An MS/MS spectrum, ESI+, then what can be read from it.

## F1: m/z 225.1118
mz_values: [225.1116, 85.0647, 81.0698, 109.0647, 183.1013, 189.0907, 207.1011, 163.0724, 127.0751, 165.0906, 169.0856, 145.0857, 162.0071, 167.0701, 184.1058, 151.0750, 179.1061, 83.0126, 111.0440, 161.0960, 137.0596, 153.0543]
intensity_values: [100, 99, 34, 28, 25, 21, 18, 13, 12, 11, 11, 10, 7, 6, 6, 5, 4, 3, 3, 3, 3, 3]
label: ["C12H17O4+ (precursor)", "C5H9O+", "C6H9+", "C7H9O+", "C10H15O3+ (loss of C2H2O)", "C12H13O2+ (loss of 2 H2O)", "C12H15O3+ (loss of H2O)", null, "C7H11O2+ (loss of C5H6O2)", "C10H13O2+ (loss of C2H4O2)", "C9H13O3+ (loss of C3H4O)", "C7H13O3+ (loss of C5H4O)", null, "C9H11O3+ (loss of C3H6O)", null, "C9H11O2+ (loss of C3H6O2)", null, null, null, null, null, null]
What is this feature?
Composition C12H17O4+; not identified further. It comes off at 196 s.

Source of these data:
Species: Alternaria
Instrument: Q Exactive
Preparation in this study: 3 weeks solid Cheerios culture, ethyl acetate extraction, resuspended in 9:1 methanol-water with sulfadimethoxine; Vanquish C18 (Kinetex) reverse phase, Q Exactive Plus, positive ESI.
Time: 3 weeks
Method: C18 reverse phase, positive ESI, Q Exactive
Material: fungal culture extract
Extract: ethyl acetate
Project: Chemical and Genetic Fungal Diversity
Tags: LCMS, ALTERNARIA
